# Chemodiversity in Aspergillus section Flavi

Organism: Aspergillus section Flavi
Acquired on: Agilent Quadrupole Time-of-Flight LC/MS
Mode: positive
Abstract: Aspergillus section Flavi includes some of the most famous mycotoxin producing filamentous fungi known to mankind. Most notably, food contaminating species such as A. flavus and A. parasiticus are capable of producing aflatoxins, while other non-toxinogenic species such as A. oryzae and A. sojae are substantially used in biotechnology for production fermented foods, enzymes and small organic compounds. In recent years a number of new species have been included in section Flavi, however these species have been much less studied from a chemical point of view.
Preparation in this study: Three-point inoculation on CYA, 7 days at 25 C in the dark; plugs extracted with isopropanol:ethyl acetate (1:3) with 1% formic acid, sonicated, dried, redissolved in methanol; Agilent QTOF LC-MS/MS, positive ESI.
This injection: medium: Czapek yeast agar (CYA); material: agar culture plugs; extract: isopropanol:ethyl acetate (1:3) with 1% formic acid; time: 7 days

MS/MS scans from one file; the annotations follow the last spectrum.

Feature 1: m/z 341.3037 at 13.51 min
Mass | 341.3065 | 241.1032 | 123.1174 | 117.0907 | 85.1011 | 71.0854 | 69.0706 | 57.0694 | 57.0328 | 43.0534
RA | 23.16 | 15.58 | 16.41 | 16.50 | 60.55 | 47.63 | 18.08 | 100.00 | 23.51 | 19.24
ion | precursor | - | C9H15+ | C6H13O2+ | C6H13+ | C5H11+ | C5H9+ | C4H9+ | C3H5O+ | C3H7+
Feature 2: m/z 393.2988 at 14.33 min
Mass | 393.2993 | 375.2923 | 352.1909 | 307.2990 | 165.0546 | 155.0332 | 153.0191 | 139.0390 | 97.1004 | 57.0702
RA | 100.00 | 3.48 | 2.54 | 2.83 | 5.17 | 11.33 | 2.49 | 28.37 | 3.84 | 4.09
ion | precursor | - | - | C21H39O+ (loss of C3H2O3) | C9H9O3+ | C7H7O4+ | - | C7H7O3+ | C7H13+ | C4H9+
Feature 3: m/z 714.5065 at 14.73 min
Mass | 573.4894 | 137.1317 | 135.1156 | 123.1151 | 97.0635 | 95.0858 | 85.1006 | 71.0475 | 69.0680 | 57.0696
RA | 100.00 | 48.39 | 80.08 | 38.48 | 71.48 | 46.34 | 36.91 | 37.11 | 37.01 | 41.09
ion | - | C10H17+ | C10H15+ | - | - | C7H11+ | C6H13+ | - | - | C4H9+
Feature 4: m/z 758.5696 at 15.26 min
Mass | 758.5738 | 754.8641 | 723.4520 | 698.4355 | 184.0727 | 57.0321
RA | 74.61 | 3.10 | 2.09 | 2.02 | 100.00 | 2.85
ion | precursor | - | - | - | C5H15NO4P+ | -
Feature 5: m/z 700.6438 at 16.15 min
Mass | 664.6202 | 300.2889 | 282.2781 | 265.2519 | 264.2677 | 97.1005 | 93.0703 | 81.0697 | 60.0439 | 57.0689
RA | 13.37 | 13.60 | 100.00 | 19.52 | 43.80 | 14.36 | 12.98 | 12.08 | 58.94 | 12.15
ion | C42H82NO4+ (loss of 2 H2O) | C18H38NO2+ | C18H36NO+ | C18H33O+ | C18H34N+ | C7H13+ | C7H9+ | C6H9+ | C2H6NO+ | C4H9+
Feature 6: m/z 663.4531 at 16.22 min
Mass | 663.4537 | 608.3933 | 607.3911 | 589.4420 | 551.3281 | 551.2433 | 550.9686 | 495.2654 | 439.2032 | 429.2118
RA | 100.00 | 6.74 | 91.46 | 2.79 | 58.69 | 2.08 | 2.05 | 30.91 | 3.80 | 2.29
ion | precursor | - | C38H56O4P+ (loss of C4H8) | - | C34H48O4P+ | - | - | C30H40O4P+ | C26H32O4P+ | -
Feature 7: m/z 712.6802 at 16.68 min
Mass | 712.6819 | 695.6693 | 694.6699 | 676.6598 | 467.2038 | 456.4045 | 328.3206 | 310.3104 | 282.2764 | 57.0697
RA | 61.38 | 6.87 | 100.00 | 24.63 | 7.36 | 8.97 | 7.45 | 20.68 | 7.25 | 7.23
ion | precursor | - | C44H88NO4+ (loss of H2O) | C44H86NO3+ (loss of 2 H2O) | - | C27H54NO4+ | C20H42NO2+ | C20H40NO+ | - | C4H9+

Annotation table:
1 (341.3037): The ion is C21H41O3+.
2 (393.2988): The ion is C24H41O4+.
3 (714.5065): PE 34:3, C39H72NO8P, [M+H]+; phosphatidylethanolamine by its class-specific fragments. Sum composition; the individual chains are not resolved.
4 (758.5696): Lipid: PC 34:2 (C42H80NO8P, [M+H]+).
5 (700.6438): The ion is C42H86NO6+. Class: Sphingolipids.
6 (663.4531): [M+H]+ of C42H63O4P. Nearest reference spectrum Tris(2,4-di-tert-butylphenyl)phosphate, CC(C)(C)c1ccc(OP(=O)(Oc2ccc(C(C)(C)C)cc2C(C)(C)C)Oc2ccc(C(C)(C)C)cc2C(C)(C)C)c(C(C)(C)C)c1; the fit is partial, so an isomer is as likely.
7 (712.6802): Ion C44H90NO5+, likely [M+H]+ of C44H89NO5; structure open. Class: Sphingolipids.
